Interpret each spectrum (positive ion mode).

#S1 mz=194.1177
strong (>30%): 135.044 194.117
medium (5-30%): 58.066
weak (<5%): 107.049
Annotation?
Ion C11H16NO2+, likely [M]+ of C11H16NO2; structure open. RT 3.3 min.
Candidates for C11H16NO2 [M]+, with the chance of each: 0.57 (4-carboxyphenyl)methyl-trimethylazanium, C[N+](C)(C)Cc1ccc(C(=O)O)cc1; 0.06 (3-carboxyphenyl)methyl-trimethylazanium, C[N+](C)(C)Cc1cccc(C(=O)O)c1; 0.37 not listed
Annotated peaks: 194.117 C11H16NO2+ precursor; 135.044 C8H7O2+ (C3H9N lost); 107.049 C7H7O+ (C4H9NO lost); 58.066 C3H8N+

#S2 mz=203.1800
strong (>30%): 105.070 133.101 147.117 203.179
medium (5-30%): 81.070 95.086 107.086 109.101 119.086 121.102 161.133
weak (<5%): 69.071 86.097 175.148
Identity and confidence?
The ion is C15H23+. RT 3.4 min.
Annotated peaks: 203.179 C15H23+ precursor; 175.148 C13H19+ (C2H4 lost); 161.133 C12H17+ (C3H6 lost); 147.117 C11H15+ (C4H8 lost); 133.101 C10H13+ (C5H10 lost); 121.102 C9H13+ (C6H10 lost); 119.086 C9H11+ (C6H12 lost); 109.101 C8H13+ (C7H10 lost); 107.086 C8H11+ (C7H12 lost); 105.070 C8H9+ (C7H14 lost); 95.086 C7H11+; 81.070 C6H9+; 69.071 C5H9+

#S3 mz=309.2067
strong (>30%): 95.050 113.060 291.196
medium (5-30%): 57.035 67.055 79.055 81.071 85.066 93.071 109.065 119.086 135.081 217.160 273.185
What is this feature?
The ion is C18H29O4+. RT 3.5 min.
Candidates for C18H28O4 [M+H]+, with the chance of each: 0.11 9-L1-PhytoP (LMFA02030005), CCC1=C(C=CC(O)CCCCCCCC(=O)O)CCC1=O; 0.89 not listed
Annotated peaks: 291.196 C18H27O3+ (H2O lost); 273.185 C18H25O2+ (2 H2O lost); 217.160 C15H21O+ (C3H8O3 lost); 135.081 C9H11O+; 119.086 C9H11+; 113.060 C6H9O2+; 109.065 C7H9O+; 95.050 C6H7O+; 93.071 C7H9+; 85.066 C5H9O+; 81.071 C6H9+; 79.055 C6H7+; 67.055 C5H7+; 57.035 C3H5O+

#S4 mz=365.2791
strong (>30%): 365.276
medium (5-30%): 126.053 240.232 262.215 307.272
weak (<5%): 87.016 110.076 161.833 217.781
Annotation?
Unknown. RT 3.5 min.

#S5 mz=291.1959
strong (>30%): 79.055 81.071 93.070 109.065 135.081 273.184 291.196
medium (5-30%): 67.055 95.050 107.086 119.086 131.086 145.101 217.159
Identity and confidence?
The ion is C18H27O3+. RT 3.5 min.
Annotated peaks: 291.196 C18H27O3+ precursor; 273.184 C18H25O2+ (H2O lost); 217.159 C15H21O+ (C3H6O2 lost); 145.101 C11H13+; 135.081 C9H11O+; 131.086 C10H11+; 119.086 C9H11+; 109.065 C7H9O+; 107.086 C8H11+; 95.050 C6H7O+; 93.070 C7H9+; 81.071 C6H9+; 79.055 C6H7+; 67.055 C5H7+

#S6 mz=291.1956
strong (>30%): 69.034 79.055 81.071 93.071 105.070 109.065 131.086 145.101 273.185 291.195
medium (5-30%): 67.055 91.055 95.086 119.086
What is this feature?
The ion is C18H27O3+. RT 3.5 min.
Annotated peaks: 291.195 C18H27O3+ precursor; 273.185 C18H25O2+ (H2O lost); 145.101 C11H13+; 131.086 C10H11+; 119.086 C9H11+; 109.065 C7H9O+; 105.070 C8H9+; 95.086 C7H11+; 93.071 C7H9+; 91.055 C7H7+; 81.071 C6H9+; 79.055 C6H7+; 69.034 C4H5O+; 67.055 C5H7+

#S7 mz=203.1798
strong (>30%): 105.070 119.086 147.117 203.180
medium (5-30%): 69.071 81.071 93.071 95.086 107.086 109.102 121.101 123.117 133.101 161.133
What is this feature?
The ion is C15H23+. RT 3.6 min.
Annotated peaks: 203.180 C15H23+ precursor; 161.133 C12H17+ (C3H6 lost); 147.117 C11H15+ (C4H8 lost); 133.101 C10H13+ (C5H10 lost); 123.117 C9H15+ (C6H8 lost); 121.101 C9H13+ (C6H10 lost); 119.086 C9H11+ (C6H12 lost); 109.102 C8H13+ (C7H10 lost); 107.086 C8H11+ (C7H12 lost); 105.070 C8H9+ (C7H14 lost); 95.086 C7H11+; 93.071 C7H9+; 81.071 C6H9+; 69.071 C5H9+

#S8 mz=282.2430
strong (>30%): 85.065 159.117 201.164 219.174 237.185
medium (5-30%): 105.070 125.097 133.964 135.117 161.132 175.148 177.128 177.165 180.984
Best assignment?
The ion is C17H32NO2+. RT 3.6 min.
Annotated peaks: 237.185 C15H25O2+ (C2H7N lost); 219.174 C15H23O+ (C2H9NO lost); 201.164 C15H21+ (C2H11NO2 lost); 177.165 C13H21+; 135.117 C10H15+; 125.097 C8H13O+; 105.070 C8H9+; 85.065 C5H9O+

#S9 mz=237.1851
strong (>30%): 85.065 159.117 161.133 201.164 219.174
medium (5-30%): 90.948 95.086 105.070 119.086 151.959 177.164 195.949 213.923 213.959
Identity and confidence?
The ion is C15H25O2+. RT 3.6 min.
Annotated peaks: 219.174 C15H23O+ (H2O lost); 201.164 C15H21+ (2 H2O lost); 177.164 C13H21+ (C2H4O2 lost); 161.133 C12H17+ (C3H8O2 lost); 159.117 C12H15+ (C3H10O2 lost); 119.086 C9H11+; 105.070 C8H9+; 95.086 C7H11+; 85.065 C5H9O+

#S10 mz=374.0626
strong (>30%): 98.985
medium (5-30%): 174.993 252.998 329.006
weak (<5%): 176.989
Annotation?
Unknown. RT 3.6 min.

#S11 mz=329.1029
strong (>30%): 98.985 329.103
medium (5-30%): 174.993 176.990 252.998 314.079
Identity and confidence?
Not annotated. RT 3.6 min.

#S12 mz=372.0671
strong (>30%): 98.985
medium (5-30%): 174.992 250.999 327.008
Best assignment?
Unassigned. RT 3.6 min.

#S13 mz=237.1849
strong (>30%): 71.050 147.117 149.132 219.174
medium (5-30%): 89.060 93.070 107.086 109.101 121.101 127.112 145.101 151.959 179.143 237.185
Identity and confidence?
The ion is C15H25O2+. RT 3.7 min.
Annotated peaks: 237.185 C15H25O2+ precursor; 219.174 C15H23O+ (H2O lost); 179.143 C12H19O+ (C3H6O lost); 149.132 C11H17+ (C4H8O2 lost); 147.117 C11H15+ (C4H10O2 lost); 127.112 C8H15O+; 121.101 C9H13+; 109.101 C8H13+; 107.086 C8H11+; 93.070 C7H9+; 71.050 C4H7O+

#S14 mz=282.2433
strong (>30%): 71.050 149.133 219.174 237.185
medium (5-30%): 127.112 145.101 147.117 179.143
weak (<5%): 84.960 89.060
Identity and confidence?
The ion is C17H32NO2+. RT 3.7 min.
Annotated peaks: 237.185 C15H25O2+ (C2H7N lost); 219.174 C15H23O+ (C2H9NO lost); 179.143 C12H19O+; 149.133 C11H17+; 147.117 C11H15+; 145.101 C11H13+; 127.112 C8H15O+; 71.050 C4H7O+

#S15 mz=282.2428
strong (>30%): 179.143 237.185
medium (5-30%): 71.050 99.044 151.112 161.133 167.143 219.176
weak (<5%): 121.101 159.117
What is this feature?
The ion is C17H32NO2+. RT 3.7 min.
Candidates for C17H28O2 [M+NH4]+, with the chance of each: 0.16 3,7,11-Trimethyl-2,6,10-dodecatrienyl acetate, CC(=O)OCC=C(C)CCC=C(C)CCC=C(C)C; 0.84 not listed
Annotated peaks: 237.185 C15H25O2+ (C2H7N lost); 219.176 C15H23O+ (C2H9NO lost); 179.143 C12H19O+; 167.143 C11H19O+; 151.112 C10H15O+; 121.101 C9H13+; 99.044 C5H7O2+; 71.050 C4H7O+

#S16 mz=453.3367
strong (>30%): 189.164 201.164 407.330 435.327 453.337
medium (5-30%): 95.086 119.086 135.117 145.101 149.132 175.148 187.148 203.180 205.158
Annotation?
The ion is C30H45O3+. Likely class: Prenol lipids. RT 3.8 min.
Annotated peaks: 453.337 C30H45O3+ precursor; 435.327 C30H43O2+ (H2O lost); 407.330 C29H43O+ (CH2O2 lost); 205.158 C14H21O+; 203.180 C15H23+; 201.164 C15H21+; 189.164 C14H21+; 187.148 C14H19+; 175.148 C13H19+; 149.132 C11H17+; 145.101 C11H13+; 135.117 C10H15+; 119.086 C9H11+; 95.086 C7H11+

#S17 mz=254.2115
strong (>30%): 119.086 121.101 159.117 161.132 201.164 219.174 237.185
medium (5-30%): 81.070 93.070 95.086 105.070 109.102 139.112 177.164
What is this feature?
The ion is C15H28NO2+. RT 3.9 min.
Annotated peaks: 237.185 C15H25O2+ (NH3 lost); 219.174 C15H23O+ (H2O + NH3 lost); 201.164 C15H21+ (2 H2O + NH3 lost); 177.164 C13H21+ (C2H7NO2 lost); 161.132 C12H17+ (C3H11NO2 lost); 159.117 C12H15+ (C3H13NO2 lost); 139.112 C9H15O+; 121.101 C9H13+; 119.086 C9H11+; 109.102 C8H13+; 105.070 C8H9+; 95.086 C7H11+; 93.070 C7H9+; 81.070 C6H9+

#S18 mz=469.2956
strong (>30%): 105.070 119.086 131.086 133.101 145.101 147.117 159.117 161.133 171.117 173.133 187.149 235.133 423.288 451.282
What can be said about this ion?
No confident match or formula. RT 3.9 min.

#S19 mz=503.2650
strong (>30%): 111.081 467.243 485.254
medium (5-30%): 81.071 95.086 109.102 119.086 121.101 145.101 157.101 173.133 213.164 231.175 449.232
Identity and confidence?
Ion formula probably C28H39O8+. RT 4.0 min.
Annotated peaks: 485.254 C28H37O7+ (H2O lost); 467.243 C28H35O6+ (2 H2O lost); 449.232 C28H33O5+ (3 H2O lost); 231.175 C16H23O+; 213.164 C16H21+; 173.133 C13H17+; 157.101 C12H13+; 145.101 C11H13+; 121.101 C9H13+; 119.086 C9H11+; 111.081 C7H11O+; 109.102 C8H13+; 95.086 C7H11+; 81.071 C6H9+

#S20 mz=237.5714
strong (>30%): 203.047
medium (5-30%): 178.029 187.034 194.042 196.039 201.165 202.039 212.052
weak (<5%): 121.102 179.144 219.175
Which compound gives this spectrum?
Unassigned. RT 4.0 min.

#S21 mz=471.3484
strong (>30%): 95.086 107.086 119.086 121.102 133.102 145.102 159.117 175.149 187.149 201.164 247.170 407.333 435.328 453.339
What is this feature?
The ion is C30H47O4+. RT 4.0 min.
Annotated peaks: 453.339 C30H45O3+ (H2O lost); 435.328 C30H43O2+ (2 H2O lost); 407.333 C29H43O+ (CH2O2 + H2O lost); 247.170 C16H23O2+; 201.164 C15H21+; 187.149 C14H19+; 175.149 C13H19+; 159.117 C12H15+; 145.102 C11H13+; 133.102 C10H13+; 121.102 C9H13+; 119.086 C9H11+; 107.086 C8H11+; 95.086 C7H11+

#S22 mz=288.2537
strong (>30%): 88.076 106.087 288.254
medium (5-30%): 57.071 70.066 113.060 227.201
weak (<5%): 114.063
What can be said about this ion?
[M+H]+, C16H33NO3, CCCCCCCCCCCC(=O)N(CCO)CCO, Lauryl diethanolamide [level 2] The spectrum does not place double bonds or branches. Belongs to Fatty Acyls. RT 4.1 min.
Annotated peaks: 288.254 C16H34NO3+ precursor; 227.201 C14H27O2+ (C2H7NO lost); 106.087 C4H12NO2+; 88.076 C4H10NO+; 70.066 C4H8N+; 57.071 C4H9+

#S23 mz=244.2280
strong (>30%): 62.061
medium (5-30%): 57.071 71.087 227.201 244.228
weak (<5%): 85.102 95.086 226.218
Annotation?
No annotation. RT 4.1 min.

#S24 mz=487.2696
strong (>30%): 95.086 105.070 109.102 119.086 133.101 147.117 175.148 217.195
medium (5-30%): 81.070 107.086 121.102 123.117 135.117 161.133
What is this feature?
The ion is C28H39O7+. RT 4.2 min.
Annotated peaks: 217.195 C16H25+; 175.148 C13H19+; 161.133 C12H17+; 147.117 C11H15+; 135.117 C10H15+; 133.101 C10H13+; 123.117 C9H15+; 121.102 C9H13+; 119.086 C9H11+; 109.102 C8H13+; 107.086 C8H11+; 105.070 C8H9+; 95.086 C7H11+; 81.070 C6H9+

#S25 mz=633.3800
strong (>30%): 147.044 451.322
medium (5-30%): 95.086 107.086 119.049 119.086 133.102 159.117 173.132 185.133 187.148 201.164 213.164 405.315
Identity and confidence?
Ion C39H53O7+, likely [M+H]+ of C39H52O7; structure open. RT 4.2 min.
Annotated peaks: 451.322 C30H43O3+; 405.315 C29H41O+; 213.164 C16H21+; 201.164 C15H21+; 187.148 C14H19+; 185.133 C14H17+; 173.132 C13H17+; 159.117 C12H15+; 147.044 C9H7O2+; 133.102 C10H13+; 119.086 C9H11+; 119.049 C8H7O+; 107.086 C8H11+; 95.086 C7H11+

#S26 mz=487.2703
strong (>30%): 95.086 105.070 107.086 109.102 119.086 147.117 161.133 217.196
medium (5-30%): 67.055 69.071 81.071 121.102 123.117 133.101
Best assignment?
The ion is C28H39O7+. RT 4.3 min.
Annotated peaks: 217.196 C16H25+; 161.133 C12H17+; 147.117 C11H15+; 133.101 C10H13+; 123.117 C9H15+; 121.102 C9H13+; 119.086 C9H11+; 109.102 C8H13+; 107.086 C8H11+; 105.070 C8H9+; 95.086 C7H11+; 81.071 C6H9+; 69.071 C5H9+; 67.055 C5H7+

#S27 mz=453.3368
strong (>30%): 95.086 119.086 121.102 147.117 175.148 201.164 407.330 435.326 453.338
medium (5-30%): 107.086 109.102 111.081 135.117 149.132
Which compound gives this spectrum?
The ion is C30H45O3+. Likely class: Prenol lipids. RT 4.3 min.
Annotated peaks: 453.338 C30H45O3+ precursor; 435.326 C30H43O2+ (H2O lost); 407.330 C29H43O+ (CH2O2 lost); 201.164 C15H21+; 175.148 C13H19+; 149.132 C11H17+; 147.117 C11H15+; 135.117 C10H15+; 121.102 C9H13+; 119.086 C9H11+; 111.081 C7H11O+; 109.102 C8H13+; 107.086 C8H11+; 95.086 C7H11+

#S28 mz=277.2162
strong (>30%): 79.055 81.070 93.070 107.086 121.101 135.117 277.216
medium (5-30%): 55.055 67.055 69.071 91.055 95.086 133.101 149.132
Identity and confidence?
The ion is C18H29O2+. Likely class: Fatty Acyls. RT 4.3 min.
Annotated peaks: 277.216 C18H29O2+ precursor; 149.132 C11H17+; 135.117 C10H15+; 133.101 C10H13+; 121.101 C9H13+; 107.086 C8H11+; 95.086 C7H11+; 93.070 C7H9+; 91.055 C7H7+; 81.070 C6H9+; 79.055 C6H7+; 69.071 C5H9+; 67.055 C5H7+; 55.055 C4H7+

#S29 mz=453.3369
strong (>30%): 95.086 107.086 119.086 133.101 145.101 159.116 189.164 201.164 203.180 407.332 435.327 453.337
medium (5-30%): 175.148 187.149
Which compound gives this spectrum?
The ion is C30H45O3+. Likely class: Prenol lipids. RT 4.3 min.
Annotated peaks: 453.337 C30H45O3+ precursor; 435.327 C30H43O2+ (H2O lost); 407.332 C29H43O+ (CH2O2 lost); 203.180 C15H23+; 201.164 C15H21+; 189.164 C14H21+; 187.149 C14H19+; 175.148 C13H19+; 159.116 C12H15+; 145.101 C11H13+; 133.101 C10H13+; 119.086 C9H11+; 107.086 C8H11+; 95.086 C7H11+

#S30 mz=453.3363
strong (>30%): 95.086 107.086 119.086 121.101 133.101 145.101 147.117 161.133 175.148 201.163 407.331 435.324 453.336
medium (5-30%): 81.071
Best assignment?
The ion is C30H45O3+. Likely class: Prenol lipids. RT 4.4 min.
Annotated peaks: 453.336 C30H45O3+ precursor; 407.331 C29H43O+ (CH2O2 lost); 201.163 C15H21+; 175.148 C13H19+; 161.133 C12H17+; 147.117 C11H15+; 145.101 C11H13+; 133.101 C10H13+; 121.101 C9H13+; 119.086 C9H11+; 107.086 C8H11+; 95.086 C7H11+; 81.071 C6H9+

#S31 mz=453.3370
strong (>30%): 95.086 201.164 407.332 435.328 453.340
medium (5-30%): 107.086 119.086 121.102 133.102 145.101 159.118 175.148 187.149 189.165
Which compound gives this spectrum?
The ion is C30H45O3+. Likely class: Prenol lipids. RT 4.4 min.
Annotated peaks: 453.340 C30H45O3+ precursor; 435.328 C30H43O2+ (H2O lost); 407.332 C29H43O+ (CH2O2 lost); 201.164 C15H21+; 189.165 C14H21+; 187.149 C14H19+; 175.148 C13H19+; 159.118 C12H15+; 145.101 C11H13+; 133.102 C10H13+; 121.102 C9H13+; 119.086 C9H11+; 107.086 C8H11+; 95.086 C7H11+

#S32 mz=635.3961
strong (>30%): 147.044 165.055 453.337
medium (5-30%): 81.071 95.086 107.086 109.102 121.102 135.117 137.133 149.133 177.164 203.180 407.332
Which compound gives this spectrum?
Ion C39H55O7+, likely [M+H]+ of C39H54O7; structure open. RT 4.5 min.
Annotated peaks: 453.337 C30H45O3+; 407.332 C29H43O+; 203.180 C15H23+; 177.164 C13H21+; 165.055 C9H9O3+; 149.133 C11H17+; 147.044 C9H7O2+; 137.133 C10H17+; 135.117 C10H15+; 121.102 C9H13+; 109.102 C8H13+; 107.086 C8H11+; 95.086 C7H11+; 81.071 C6H9+

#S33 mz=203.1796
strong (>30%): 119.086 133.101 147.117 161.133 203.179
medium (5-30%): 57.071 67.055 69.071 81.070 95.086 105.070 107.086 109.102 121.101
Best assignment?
The ion is C15H23+. RT 4.5 min.
Annotated peaks: 203.179 C15H23+ precursor; 161.133 C12H17+ (C3H6 lost); 147.117 C11H15+ (C4H8 lost); 133.101 C10H13+ (C5H10 lost); 121.101 C9H13+ (C6H10 lost); 119.086 C9H11+ (C6H12 lost); 109.102 C8H13+ (C7H10 lost); 107.086 C8H11+ (C7H12 lost); 105.070 C8H9+ (C7H14 lost); 95.086 C7H11+; 81.070 C6H9+; 69.071 C5H9+; 67.055 C5H7+; 57.071 C4H9+

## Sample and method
Source: Eucalyptus camaldulensis
Acquired on: Q Exactive
Extract: ethyl acetate (100%)
Material: leaves
Method: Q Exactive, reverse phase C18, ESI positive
Title: sdiv ecometabolomics toydataset
